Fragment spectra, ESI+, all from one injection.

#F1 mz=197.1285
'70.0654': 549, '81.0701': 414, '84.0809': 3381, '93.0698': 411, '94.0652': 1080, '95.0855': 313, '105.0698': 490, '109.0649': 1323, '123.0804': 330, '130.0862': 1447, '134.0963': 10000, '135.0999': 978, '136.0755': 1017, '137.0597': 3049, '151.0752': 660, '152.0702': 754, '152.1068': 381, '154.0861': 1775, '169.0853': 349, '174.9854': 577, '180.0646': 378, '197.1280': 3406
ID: Ion formula C10H17N2O2+; adduct and structure open. Retention time: 91 s.
Peaks: m/z 70.0654 C4H8N+ | m/z 81.0701 C6H9+ | m/z 84.0809 C5H10N+ | m/z 93.0698 C7H9+ | m/z 94.0652 C6H8N+ | m/z 105.0698 C8H9+ (C2H8N2O2 lost) | m/z 109.0649 C7H9O+ (C3H8N2O lost) | m/z 130.0862 C6H12NO2+ (C4H5N lost) | m/z 134.0963 C9H12N+ (CH5NO2 lost) | m/z 136.0755 C8H10NO+ (C2H7NO lost) | m/z 137.0597 C8H9O2+ (C2H8N2 lost) | m/z 151.0752 C9H11O2+ (CH6N2 lost) | m/z 152.0702 C8H10NO2+ (C2H7N lost) | m/z 154.0861 C8H12NO2+ (C2H5N lost) | m/z 197.1280 precursor

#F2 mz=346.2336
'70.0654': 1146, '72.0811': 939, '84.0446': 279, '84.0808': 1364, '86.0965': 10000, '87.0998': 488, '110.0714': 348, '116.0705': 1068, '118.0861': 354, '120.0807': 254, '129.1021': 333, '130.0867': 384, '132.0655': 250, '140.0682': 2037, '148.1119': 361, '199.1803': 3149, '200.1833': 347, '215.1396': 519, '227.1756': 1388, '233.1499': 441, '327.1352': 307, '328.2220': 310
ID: Likely formula C16H31N3O5 ([M+H]+, ion C16H32N3O5+). Retention time: 96 s.
Peaks: m/z 70.0654 C4H8N+ | m/z 72.0811 C4H10N+ | m/z 84.0808 C5H10N+ | m/z 86.0965 C5H12N+ | m/z 116.0705 C5H10NO2+ | m/z 199.1803 C11H23N2O+ | m/z 215.1396 C10H19N2O3+ | m/z 227.1756 C12H23N2O2+ | m/z 233.1499 C10H21N2O4+

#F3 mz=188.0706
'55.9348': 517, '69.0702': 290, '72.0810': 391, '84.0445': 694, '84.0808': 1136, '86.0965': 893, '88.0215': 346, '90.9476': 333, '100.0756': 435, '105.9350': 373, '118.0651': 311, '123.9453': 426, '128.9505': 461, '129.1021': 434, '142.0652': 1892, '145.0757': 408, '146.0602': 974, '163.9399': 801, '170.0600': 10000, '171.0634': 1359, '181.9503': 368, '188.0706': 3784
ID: Ion formula C11H10NO2+; adduct and structure open. May be an in-source fragment. Retention time: 104 s.
Peaks: m/z 84.0445 C4H6NO+ | m/z 142.0652 C10H8N+ (CH2O2 lost) | m/z 146.0602 C9H8NO+ (C2H2O lost) | m/z 170.0600 C11H8NO+ (H2O lost) | m/z 188.0706 precursor

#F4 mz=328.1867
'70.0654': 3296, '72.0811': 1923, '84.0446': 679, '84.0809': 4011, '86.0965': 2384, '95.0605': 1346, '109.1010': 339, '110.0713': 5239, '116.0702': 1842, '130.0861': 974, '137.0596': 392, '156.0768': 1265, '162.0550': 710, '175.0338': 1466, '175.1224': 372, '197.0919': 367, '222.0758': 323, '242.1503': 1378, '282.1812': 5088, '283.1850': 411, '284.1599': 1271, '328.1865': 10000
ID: Likely formula C15H25N3O5 ([M+H]+, ion C15H26N3O5+). Retention time: 84 s.
Structure candidates for C15H25N3O5 [M+H]+, most likely first: O=C(CCCCCCC(O)CO)NC(Cc1cnc[nH]1)C(=O)O (in silico): 0.11 | none of these: 0.89
Peaks: m/z 70.0654 C4H8N+ | m/z 72.0811 C4H10N+ | m/z 84.0446 C4H6NO+ | m/z 84.0809 C5H10N+ | m/z 86.0965 C5H12N+ | m/z 95.0605 C5H7N2+ | m/z 109.1010 C8H13+ | m/z 110.0713 C5H8N3+ | m/z 116.0702 C5H10NO2+ | m/z 130.0861 C6H12NO2+ | m/z 137.0596 C8H9O2+ | m/z 156.0768 C6H10N3O2+ | m/z 162.0550 C9H8NO2+ | m/z 175.1224 C11H15N2+ | m/z 197.0919 C9H13N2O3+ | m/z 242.1503 C11H20N3O3+ (C4H6O2 lost) | m/z 282.1812 C14H24N3O3+ (CH2O2 lost) | m/z 284.1599 C13H22N3O4+ (C2H4O lost) | m/z 328.1865 precursor

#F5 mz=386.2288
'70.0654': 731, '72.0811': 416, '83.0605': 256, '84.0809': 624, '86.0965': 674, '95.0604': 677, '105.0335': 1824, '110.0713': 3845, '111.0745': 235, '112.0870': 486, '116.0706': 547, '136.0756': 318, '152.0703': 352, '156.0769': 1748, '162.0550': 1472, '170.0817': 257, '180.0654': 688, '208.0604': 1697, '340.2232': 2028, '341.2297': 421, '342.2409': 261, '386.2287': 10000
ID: Ion formula probably C18H32N3O6+. Retention time: 96 s.
Peaks: m/z 70.0654 C4H8N+ | m/z 72.0811 C4H10N+ | m/z 83.0605 C4H7N2+ | m/z 84.0809 C5H10N+ | m/z 86.0965 C5H12N+ | m/z 95.0604 C5H7N2+ | m/z 105.0335 C7H5O+ | m/z 110.0713 C5H8N3+ | m/z 112.0870 C5H10N3+ | m/z 116.0706 C5H10NO2+ | m/z 136.0756 C8H10NO+ | m/z 152.0703 C8H10NO2+ | m/z 156.0769 C6H10N3O2+ | m/z 162.0550 C9H8NO2+ | m/z 170.0817 C8H12NO3+ | m/z 180.0654 C9H10NO3+ | m/z 208.0604 C10H10NO4+ | m/z 340.2232 C17H30N3O4+ (CH2O2 lost) | m/z 341.2297 C17H31N3O4+• | m/z 386.2287 precursor

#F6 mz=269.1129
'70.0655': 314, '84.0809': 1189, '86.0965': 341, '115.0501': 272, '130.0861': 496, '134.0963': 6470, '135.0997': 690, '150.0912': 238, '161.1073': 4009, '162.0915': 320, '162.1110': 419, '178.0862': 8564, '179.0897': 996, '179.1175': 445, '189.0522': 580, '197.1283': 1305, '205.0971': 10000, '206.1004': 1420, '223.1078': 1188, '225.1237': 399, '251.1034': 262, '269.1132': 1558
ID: Likely formula C12H16N2O5 ([M+H]+, ion C12H17N2O5+). Class: Carboxylic acids and derivatives. Retention time: 103 s.
Structure candidates for C12H16N2O5 [M+H]+, most likely first: NC(CCCCn1c(C=O)ccc1C(=O)O)C(=O)O (in silico): 0.18 | none of these: 0.82
Peaks: m/z 84.0809 C5H10N+ | m/z 130.0861 C6H12NO2+ | m/z 134.0963 C9H12N+ | m/z 161.1073 C10H13N2+ | m/z 178.0862 C10H12NO2+ (C2H5NO3 lost) | m/z 179.1175 C10H15N2O+ (C2H2O4 lost) | m/z 197.1283 C10H17N2O2+ (C2O3 lost) | m/z 205.0971 C11H13N2O2+ (CH2O2 + H2O lost) | m/z 223.1078 C11H15N2O3+ (CH2O2 lost) | m/z 269.1132 precursor

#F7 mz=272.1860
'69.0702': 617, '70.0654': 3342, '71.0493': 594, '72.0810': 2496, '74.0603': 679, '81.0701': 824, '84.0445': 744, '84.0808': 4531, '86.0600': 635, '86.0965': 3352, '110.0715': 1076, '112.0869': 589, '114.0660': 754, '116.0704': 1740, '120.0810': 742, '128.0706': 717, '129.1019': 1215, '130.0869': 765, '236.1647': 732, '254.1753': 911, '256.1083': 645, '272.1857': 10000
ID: Ion formula C14H26NO4+; adduct and structure open. Retention time: 103 s.
Peaks: m/z 69.0702 C5H9+ | m/z 70.0654 C4H8N+ | m/z 71.0493 C4H7O+ | m/z 72.0810 C4H10N+ | m/z 74.0603 C3H8NO+ | m/z 81.0701 C6H9+ | m/z 84.0445 C4H6NO+ | m/z 84.0808 C5H10N+ | m/z 86.0600 C4H8NO+ | m/z 86.0965 C5H12N+ | m/z 116.0704 C5H10NO2+ | m/z 120.0810 C8H10N+ | m/z 128.0706 C6H10NO2+ | m/z 130.0869 C6H12NO2+ | m/z 236.1647 C14H22NO2+ (2 H2O lost) | m/z 254.1753 C14H24NO3+ (H2O lost) | m/z 272.1857 precursor

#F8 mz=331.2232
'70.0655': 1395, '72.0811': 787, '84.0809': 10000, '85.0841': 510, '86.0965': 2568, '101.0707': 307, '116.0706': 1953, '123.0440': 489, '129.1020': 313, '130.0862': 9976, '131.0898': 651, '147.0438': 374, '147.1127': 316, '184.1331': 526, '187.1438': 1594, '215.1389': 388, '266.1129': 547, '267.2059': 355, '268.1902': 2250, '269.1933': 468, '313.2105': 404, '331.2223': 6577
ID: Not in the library, but it fragments like Lys-C8:0 (CCCCCCCC(=O)NC(CCCCN)C(=O)O) offset by +58.0055 = +C2H2O2. (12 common, 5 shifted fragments) That gives C16H30N2O5 ([M+H]+). The scaffold is a hypothesis. Retention time: 86 s.
Peaks: m/z 70.0655 C4H8N+ | m/z 72.0811 C4H10N+ | m/z 84.0809 C5H10N+ | m/z 86.0965 C5H12N+ | m/z 116.0706 C5H10NO2+ | m/z 129.1020 C6H13N2O+ | m/z 130.0862 C6H12NO2+ | m/z 147.1127 C6H15N2O2+ | m/z 184.1331 C10H18NO2+ | m/z 268.1902 C15H26NO3+ (CH5NO2 lost) | m/z 313.2105 C16H29N2O4+ (H2O lost) | m/z 331.2223 precursor

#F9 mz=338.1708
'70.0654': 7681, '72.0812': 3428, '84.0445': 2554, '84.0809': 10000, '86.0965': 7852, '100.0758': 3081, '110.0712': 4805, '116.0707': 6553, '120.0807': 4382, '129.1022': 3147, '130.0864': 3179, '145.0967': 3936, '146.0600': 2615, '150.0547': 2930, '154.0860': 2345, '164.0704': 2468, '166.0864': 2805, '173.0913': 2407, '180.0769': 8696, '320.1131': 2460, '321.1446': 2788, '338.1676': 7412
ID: Unassigned. Retention time: 94 s.

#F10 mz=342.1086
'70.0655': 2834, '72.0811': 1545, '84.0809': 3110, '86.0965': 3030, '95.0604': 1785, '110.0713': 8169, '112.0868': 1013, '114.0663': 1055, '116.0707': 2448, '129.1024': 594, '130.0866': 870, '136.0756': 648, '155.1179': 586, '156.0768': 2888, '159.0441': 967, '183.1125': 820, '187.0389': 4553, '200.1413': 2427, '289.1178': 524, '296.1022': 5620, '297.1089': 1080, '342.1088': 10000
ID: Likely formula C17H15N3O5 ([M+H]+, ion C17H16N3O5+). Retention time: 93 s.
Peaks: m/z 70.0655 C4H8N+ | m/z 84.0809 C5H10N+ | m/z 95.0604 C5H7N2+ | m/z 110.0713 C5H8N3+ | m/z 112.0868 C5H10N3+ | m/z 114.0663 C4H8N3O+ | m/z 116.0707 C5H10NO2+ | m/z 136.0756 C8H10NO+ | m/z 156.0768 C6H10N3O2+ | m/z 159.0441 C10H7O2+ | m/z 187.0389 C11H7O3+ | m/z 296.1022 C16H14N3O3+ (CH2O2 lost) | m/z 342.1088 precursor

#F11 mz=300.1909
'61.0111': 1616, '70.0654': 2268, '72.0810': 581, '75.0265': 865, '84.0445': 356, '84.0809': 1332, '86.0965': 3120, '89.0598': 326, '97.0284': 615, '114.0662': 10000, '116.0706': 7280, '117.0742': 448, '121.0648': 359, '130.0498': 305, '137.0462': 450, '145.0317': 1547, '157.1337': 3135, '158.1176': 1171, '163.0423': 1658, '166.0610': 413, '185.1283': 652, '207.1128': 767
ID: Likely formula C14H25N3O4 ([M+H]+, ion C14H26N3O4+). Class: Carboxylic acids and derivatives. Retention time: 88 s.
Structure candidates for C14H25N3O4 [M+H]+, most likely first: Ala-Ile-Pro, CCC(C)C(NC(=O)C(C)N)C(=O)N1CCCC1C(=O)O: 0.34 | Ala-Leu-Pro, CC(C)CC(NC(=O)C(C)N)C(=O)N1CCCC1C(=O)O: 0.09 | Leu-Ala-Pro, CC(C)CC(N)C(=O)NC(C)C(=O)N1CCCC1C(=O)O: 0.04 | none of these: 0.53
Peaks: m/z 70.0654 C4H8N+ | m/z 72.0810 C4H10N+ | m/z 84.0809 C5H10N+ | m/z 86.0965 C5H12N+ | m/z 97.0284 C5H5O2+ | m/z 114.0662 C4H8N3O+ | m/z 116.0706 C5H10NO2+ | m/z 157.1337 C8H17N2O+ | m/z 158.1176 C8H16NO2+ | m/z 185.1283 C9H17N2O2+ | m/z 207.1128 C11H15N2O2+ (C3H11NO2 lost)

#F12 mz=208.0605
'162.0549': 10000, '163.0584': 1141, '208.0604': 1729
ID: Likely formula C10H9NO4 ([M+H]+, ion C10H10NO4+). Retention time: 94 s.
Peaks: m/z 162.0549 C9H8NO2+ (CH2O2 lost) | m/z 208.0604 precursor

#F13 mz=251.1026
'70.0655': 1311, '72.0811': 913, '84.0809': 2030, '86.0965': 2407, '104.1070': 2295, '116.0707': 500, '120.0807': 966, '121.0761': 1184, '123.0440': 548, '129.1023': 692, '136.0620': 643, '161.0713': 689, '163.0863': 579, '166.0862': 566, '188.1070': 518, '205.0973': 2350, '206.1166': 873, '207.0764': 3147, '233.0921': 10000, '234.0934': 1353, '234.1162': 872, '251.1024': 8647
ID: Ion formula C12H15N2O4+; adduct and structure open. Retention time: 91 s.
Peaks: m/z 70.0655 C4H8N+ | m/z 72.0811 C4H10N+ | m/z 84.0809 C5H10N+ | m/z 116.0707 C5H10NO2+ | m/z 120.0807 C8H10N+ | m/z 121.0761 C7H9N2+ | m/z 123.0440 C7H7O2+ | m/z 161.0713 C9H9N2O+ (C3H6O3 lost) | m/z 163.0863 C9H11N2O+ (C3H4O3 lost) | m/z 166.0862 C9H12NO2+ (C3H3NO2 lost) | m/z 205.0973 C11H13N2O2+ (CH2O2 lost) | m/z 207.0764 C10H11N2O3+ (C2H4O lost) | m/z 233.0921 C12H13N2O3+ (H2O lost) | m/z 251.1024 precursor

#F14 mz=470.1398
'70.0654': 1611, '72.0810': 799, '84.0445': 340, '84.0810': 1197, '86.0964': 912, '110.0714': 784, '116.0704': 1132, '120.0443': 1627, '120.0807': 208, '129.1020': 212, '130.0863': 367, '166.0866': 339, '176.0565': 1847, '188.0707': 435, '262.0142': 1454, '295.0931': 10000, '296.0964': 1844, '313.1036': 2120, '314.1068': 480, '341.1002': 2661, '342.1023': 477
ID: Likely formula C20H19N7O7 ([M+H]+, ion C20H20N7O7+). Class: Carboxylic acids and derivatives. Retention time: 96 s.
Structure candidates for C20H19N7O7 [M+H]+, most likely first: N=c1nc(O)c2nc(CN(C=O)c3ccc(C(=O)NC(CCC(=O)O)C(=O)O)cc3)cnc2[nH]1: 0.45 | none of these: 0.55
Peaks: m/z 70.0654 C4H8N+ | m/z 72.0810 C4H10N+ | m/z 84.0810 C5H10N+ | m/z 86.0964 C5H12N+ | m/z 110.0714 C5H8N3+ | m/z 116.0704 C5H10NO2+ | m/z 120.0443 C7H6NO+ | m/z 176.0565 C7H6N5O+ | m/z 188.0707 C11H10NO2+ | m/z 341.1002 C15H13N6O4+

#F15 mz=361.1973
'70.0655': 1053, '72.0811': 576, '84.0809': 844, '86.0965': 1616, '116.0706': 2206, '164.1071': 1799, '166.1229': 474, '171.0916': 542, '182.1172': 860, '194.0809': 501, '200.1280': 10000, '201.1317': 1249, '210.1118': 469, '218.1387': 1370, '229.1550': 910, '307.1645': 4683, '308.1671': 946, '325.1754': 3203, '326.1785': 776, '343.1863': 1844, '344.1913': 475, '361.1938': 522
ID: Likely formula C16H28N2O7 ([M+H]+, ion C16H29N2O7+). Retention time: 93 s.
Peaks: m/z 70.0655 C4H8N+ | m/z 72.0811 C4H10N+ | m/z 84.0809 C5H10N+ | m/z 86.0965 C5H12N+ | m/z 116.0706 C5H10NO2+ | m/z 164.1071 C10H14NO+ | m/z 166.1229 C10H16NO+ | m/z 171.0916 C11H11N2+ | m/z 182.1172 C10H16NO2+ | m/z 194.0809 C10H12NO3+ | m/z 200.1280 C10H18NO3+ | m/z 210.1118 C11H16NO3+ | m/z 218.1387 C10H20NO4+ | m/z 229.1550 C11H21N2O3+ | m/z 307.1645 C16H23N2O4+ (3 H2O lost) | m/z 325.1754 C16H25N2O5+ (2 H2O lost) | m/z 343.1863 C16H27N2O6+ (H2O lost) | m/z 361.1938 precursor

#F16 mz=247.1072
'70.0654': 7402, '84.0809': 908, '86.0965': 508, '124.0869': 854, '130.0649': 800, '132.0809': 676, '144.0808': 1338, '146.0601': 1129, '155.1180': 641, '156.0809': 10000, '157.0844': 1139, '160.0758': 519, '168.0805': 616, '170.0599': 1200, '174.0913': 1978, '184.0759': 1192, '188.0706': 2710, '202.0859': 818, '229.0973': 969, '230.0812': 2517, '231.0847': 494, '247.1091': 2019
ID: Ion formula C13H15N2O3+; adduct and structure open. Retention time: 90 s.
Peaks: m/z 70.0654 C4H8N+ | m/z 84.0809 C5H10N+ | m/z 130.0649 C9H8N+ | m/z 132.0809 C9H10N+ | m/z 144.0808 C10H10N+ | m/z 146.0601 C9H8NO+ | m/z 156.0809 C11H10N+ (C2H5NO3 lost) | m/z 160.0758 C10H10NO+ (C3H5NO2 lost) | m/z 168.0805 C12H10N+ (CH5NO3 lost) | m/z 170.0599 C11H8NO+ (C2H7NO2 lost) | m/z 174.0913 C11H12NO+ (C2H3NO2 lost) | m/z 184.0759 C12H10NO+ (CH5NO2 lost) | m/z 188.0706 C11H10NO2+ (C2H5NO lost) | m/z 202.0859 C12H12NO2+ (CH3NO lost) | m/z 229.0973 C13H13N2O2+ (H2O lost) | m/z 230.0812 C13H12NO3+ (NH3 lost) | m/z 247.1091 precursor

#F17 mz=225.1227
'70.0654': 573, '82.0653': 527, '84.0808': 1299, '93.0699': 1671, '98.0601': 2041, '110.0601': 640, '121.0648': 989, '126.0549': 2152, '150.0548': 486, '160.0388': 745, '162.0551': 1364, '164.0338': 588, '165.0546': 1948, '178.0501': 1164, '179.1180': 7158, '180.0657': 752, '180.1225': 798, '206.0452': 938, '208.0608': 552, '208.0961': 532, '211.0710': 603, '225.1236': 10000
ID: Ion formula probably C11H17N2O3+. Retention time: 98 s.
Peaks: m/z 70.0654 C4H8N+ | m/z 82.0653 C5H8N+ | m/z 84.0808 C5H10N+ | m/z 93.0699 C7H9+ | m/z 98.0601 C5H8NO+ | m/z 110.0601 C6H8NO+ | m/z 121.0648 C8H9O+ | m/z 126.0549 C6H8NO2+ (C5H9NO lost) | m/z 150.0548 C8H8NO2+ (C3H9NO lost) | m/z 162.0551 C9H8NO2+ (C2H9NO lost) | m/z 165.0546 C9H9O3+ (C2H8N2 lost) | m/z 179.1180 C10H15N2O+ (CH2O2 lost) | m/z 180.0657 C9H10NO3+ (C2H7N lost) | m/z 208.0961 C11H14NO3+ (NH3 lost) | m/z 225.1236 precursor

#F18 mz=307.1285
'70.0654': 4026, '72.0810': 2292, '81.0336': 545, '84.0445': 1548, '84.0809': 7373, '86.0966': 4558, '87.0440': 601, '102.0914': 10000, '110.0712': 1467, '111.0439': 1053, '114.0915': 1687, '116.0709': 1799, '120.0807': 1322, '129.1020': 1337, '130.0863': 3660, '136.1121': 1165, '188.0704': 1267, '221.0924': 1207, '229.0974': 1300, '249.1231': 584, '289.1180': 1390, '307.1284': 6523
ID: Likely formula C15H18N2O5 ([M+H]+, ion C15H19N2O5+). Retention time: 86 s.
Structure candidates for C15H18N2O5 [M+H]+, most likely first: CC(O)C(NC(Cc1c[nH]c2ccccc12)C(=O)O)C(=O)O: 0.37 | none of these: 0.63
Peaks: m/z 70.0654 C4H8N+ | m/z 72.0810 C4H10N+ | m/z 81.0336 C5H5O+ | m/z 84.0445 C4H6NO+ | m/z 84.0809 C5H10N+ | m/z 86.0966 C5H12N+ | m/z 87.0440 C4H7O2+ | m/z 102.0914 C5H12NO+ | m/z 111.0439 C6H7O2+ | m/z 114.0915 C6H12NO+ | m/z 116.0709 C5H10NO2+ | m/z 120.0807 C8H10N+ | m/z 129.1020 C6H13N2O+ | m/z 130.0863 C6H12NO2+ | m/z 136.1121 C9H14N+ | m/z 188.0704 C11H10NO2+ | m/z 221.0924 C11H13N2O3+ (C4H6O2 lost) | m/z 229.0974 C13H13N2O2+ (C2H6O3 lost) | m/z 249.1231 C13H17N2O3+ (C2H2O2 lost) | m/z 289.1180 C15H17N2O4+ (H2O lost) | m/z 307.1284 precursor

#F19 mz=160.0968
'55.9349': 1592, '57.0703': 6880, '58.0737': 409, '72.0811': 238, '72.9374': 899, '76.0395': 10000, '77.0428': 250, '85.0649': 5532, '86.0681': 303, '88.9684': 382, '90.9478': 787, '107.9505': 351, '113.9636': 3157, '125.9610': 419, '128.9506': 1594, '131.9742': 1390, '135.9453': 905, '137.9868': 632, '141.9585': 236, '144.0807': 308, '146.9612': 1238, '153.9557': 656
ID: Likely formula C7H13NO3 ([M+H]+, ion C7H14NO3+). Retention time: 82 s.
Structure candidates for C7H13NO3 [M+H]+, most likely first: Gly-C5:0, CCCCC(=O)NCC(=O)O: 0.29 | Isovalerylglycine, CC(C)CC(=O)NCC(=O)O: 0.15 | 2-methylbutyrylglycine, CCC(C)C(=O)NCC(=O)O: 0.05 | none of these: 0.51
Peaks: m/z 57.0703 C4H9+ | m/z 76.0395 C2H6NO2+ (C5H8O lost) | m/z 85.0649 C5H9O+ (C2H5NO2 lost)

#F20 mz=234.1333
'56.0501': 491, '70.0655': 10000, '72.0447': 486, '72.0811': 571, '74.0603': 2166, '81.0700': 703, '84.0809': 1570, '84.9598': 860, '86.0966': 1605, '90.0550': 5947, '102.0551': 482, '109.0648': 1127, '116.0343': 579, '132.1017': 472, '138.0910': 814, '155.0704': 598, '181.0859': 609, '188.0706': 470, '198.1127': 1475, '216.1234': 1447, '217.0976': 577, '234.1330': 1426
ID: Likely formula C10H19NO5 ([M+H]+, ion C10H20NO5+). Retention time: 82 s.
Structure candidates for C10H19NO5 [M+H]+, most likely first: CC(O)C(C)(C)C(O)C(=O)NCCC(=O)O: 0.36 | none of these: 0.64
Peaks: m/z 56.0501 C3H6N+ | m/z 70.0655 C4H8N+ | m/z 72.0447 C3H6NO+ | m/z 72.0811 C4H10N+ | m/z 74.0603 C3H8NO+ | m/z 81.0700 C6H9+ | m/z 84.0809 C5H10N+ | m/z 86.0966 C5H12N+ | m/z 90.0550 C3H8NO2+ | m/z 102.0551 C4H8NO2+ | m/z 109.0648 C7H9O+ | m/z 116.0343 C4H6NO3+ | m/z 132.1017 C6H14NO2+ | m/z 138.0910 C8H12NO+ (C2H8O4 lost) | m/z 155.0704 C8H11O3+ (C2H9NO2 lost) | m/z 181.0859 C10H13O3+ (2 H2O + NH3 lost) | m/z 198.1127 C10H16NO3+ (2 H2O lost) | m/z 216.1234 C10H18NO4+ (H2O lost) | m/z 234.1330 precursor

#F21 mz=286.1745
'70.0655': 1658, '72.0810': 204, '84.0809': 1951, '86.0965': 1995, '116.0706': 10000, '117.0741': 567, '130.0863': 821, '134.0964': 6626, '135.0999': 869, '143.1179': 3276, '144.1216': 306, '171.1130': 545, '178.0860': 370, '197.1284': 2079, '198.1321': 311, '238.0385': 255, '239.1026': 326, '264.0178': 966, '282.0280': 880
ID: Likely formula C13H23N3O4 ([M+H]+, ion C13H24N3O4+). Retention time: 100 s.
Structure candidates for C13H23N3O4 [M+H]+, most likely first: Gly-Ile-Pro, CCC(C)C(NC(=O)CN)C(=O)N1CCCC1C(=O)O: 0.24 | none of these: 0.76
Peaks: m/z 70.0655 C4H8N+ | m/z 84.0809 C5H10N+ | m/z 86.0965 C5H12N+ | m/z 116.0706 C5H10NO2+ | m/z 130.0863 C6H12NO2+ | m/z 134.0964 C9H12N+ | m/z 143.1179 C7H15N2O+ | m/z 171.1130 C8H15N2O2+ | m/z 197.1284 C10H17N2O2+ (C3H7NO2 lost)

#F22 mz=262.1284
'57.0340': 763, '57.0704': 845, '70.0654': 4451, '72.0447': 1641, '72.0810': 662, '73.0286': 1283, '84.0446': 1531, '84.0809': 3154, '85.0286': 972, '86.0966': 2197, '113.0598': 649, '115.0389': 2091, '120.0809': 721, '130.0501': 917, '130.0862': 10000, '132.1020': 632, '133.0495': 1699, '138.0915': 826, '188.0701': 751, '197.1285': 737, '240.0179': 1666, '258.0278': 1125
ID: Likely formula C11H19NO6 ([M+H]+, ion C11H20NO6+). Retention time: 88 s.
Peaks: m/z 57.0340 C3H5O+ | m/z 57.0704 C4H9+ | m/z 70.0654 C4H8N+ | m/z 72.0447 C3H6NO+ | m/z 72.0810 C4H10N+ | m/z 73.0286 C3H5O2+ | m/z 84.0446 C4H6NO+ | m/z 84.0809 C5H10N+ | m/z 85.0286 C4H5O2+ | m/z 86.0966 C5H12N+ | m/z 113.0598 C6H9O2+ | m/z 115.0389 C5H7O3+ | m/z 120.0809 C8H10N+ | m/z 130.0501 C5H8NO3+ | m/z 130.0862 C6H12NO2+ | m/z 132.1020 C6H14NO2+ | m/z 133.0495 C5H9O4+ | m/z 138.0915 C8H12NO+

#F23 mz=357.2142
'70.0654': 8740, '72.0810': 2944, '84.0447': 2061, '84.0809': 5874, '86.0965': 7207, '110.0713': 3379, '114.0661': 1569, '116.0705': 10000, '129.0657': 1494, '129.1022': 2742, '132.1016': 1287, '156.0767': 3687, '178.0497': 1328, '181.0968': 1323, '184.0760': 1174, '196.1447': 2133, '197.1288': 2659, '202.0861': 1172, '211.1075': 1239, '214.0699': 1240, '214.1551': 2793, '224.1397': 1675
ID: Likely formula C16H28N4O5 ([M+H]+, ion C16H29N4O5+). Retention time: 87 s.
Structure candidates for C16H28N4O5 [M+H]+, most likely first: Gln-Ile-Pro, CCC(C)C(NC(=O)C(N)CCC(N)=O)C(=O)N1CCCC1C(=O)O: 0.14 | Gln-Leu-Pro, CC(C)CC(NC(=O)C(N)CCC(N)=O)C(=O)N1CCCC1C(=O)O: 0.08 | none of these: 0.78
Peaks: m/z 70.0654 C4H8N+ | m/z 72.0810 C4H10N+ | m/z 84.0447 C4H6NO+ | m/z 84.0809 C5H10N+ | m/z 86.0965 C5H12N+ | m/z 110.0713 C5H8N3+ | m/z 114.0661 C4H8N3O+ | m/z 116.0705 C5H10NO2+ | m/z 129.0657 C5H9N2O2+ | m/z 129.1022 C6H13N2O+ | m/z 132.1016 C6H14NO2+ | m/z 156.0767 C6H10N3O2+ | m/z 178.0497 C9H8NO3+ | m/z 181.0968 C9H13N2O2+ | m/z 184.0760 C12H10NO+ | m/z 196.1447 C10H18N3O+ | m/z 197.1288 C10H17N2O2+ | m/z 211.1075 C10H15N2O3+ | m/z 214.1551 C10H20N3O2+ | m/z 224.1397 C11H18N3O2+

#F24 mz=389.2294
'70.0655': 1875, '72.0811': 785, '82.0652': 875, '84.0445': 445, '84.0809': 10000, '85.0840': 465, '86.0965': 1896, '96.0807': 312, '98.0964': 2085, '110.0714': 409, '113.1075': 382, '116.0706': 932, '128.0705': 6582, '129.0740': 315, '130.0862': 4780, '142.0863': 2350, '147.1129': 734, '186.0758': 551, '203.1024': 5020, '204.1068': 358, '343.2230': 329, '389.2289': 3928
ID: Likely formula C18H32N2O7 ([M+H]+, ion C18H33N2O7+). Retention time: 102 s.
Peaks: m/z 70.0655 C4H8N+ | m/z 72.0811 C4H10N+ | m/z 82.0652 C5H8N+ | m/z 84.0445 C4H6NO+ | m/z 84.0809 C5H10N+ | m/z 86.0965 C5H12N+ | m/z 98.0964 C6H12N+ | m/z 116.0706 C5H10NO2+ | m/z 128.0705 C6H10NO2+ | m/z 130.0862 C6H12NO2+ | m/z 142.0863 C7H12NO2+ | m/z 147.1129 C6H15N2O2+ | m/z 186.0758 C8H12NO4+ | m/z 203.1024 C8H15N2O4+ | m/z 389.2289 precursor

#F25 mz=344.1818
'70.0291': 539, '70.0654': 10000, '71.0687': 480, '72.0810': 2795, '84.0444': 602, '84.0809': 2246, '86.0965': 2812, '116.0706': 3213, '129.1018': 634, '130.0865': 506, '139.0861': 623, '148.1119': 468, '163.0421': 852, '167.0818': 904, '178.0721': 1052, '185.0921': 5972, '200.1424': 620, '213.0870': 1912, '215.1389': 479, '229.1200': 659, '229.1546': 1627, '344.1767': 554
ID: Likely formula C15H25N3O6 ([M+H]+, ion C15H26N3O6+). Retention time: 89 s.
Peaks: m/z 70.0291 C3H4NO+ | m/z 70.0654 C4H8N+ | m/z 72.0810 C4H10N+ | m/z 84.0444 C4H6NO+ | m/z 84.0809 C5H10N+ | m/z 86.0965 C5H12N+ | m/z 116.0706 C5H10NO2+ | m/z 129.1018 C6H13N2O+ | m/z 130.0865 C6H12NO2+ | m/z 139.0861 C7H11N2O+ | m/z 148.1119 C10H14N+ | m/z 167.0818 C8H11N2O2+ | m/z 185.0921 C8H13N2O3+ | m/z 200.1424 C14H18N+ | m/z 213.0870 C9H13N2O4+ | m/z 215.1389 C10H19N2O3+ | m/z 229.1546 C11H21N2O3+

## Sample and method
Species: Mus musculus
MS platform: Q Exactive
Study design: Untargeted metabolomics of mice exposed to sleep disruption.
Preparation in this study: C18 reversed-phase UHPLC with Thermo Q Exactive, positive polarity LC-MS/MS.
Strain: C57BL/6N
Method: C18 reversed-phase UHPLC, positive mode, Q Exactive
Treatment: sleep disruption (group not specified)
Data set: ONR MouseStudy
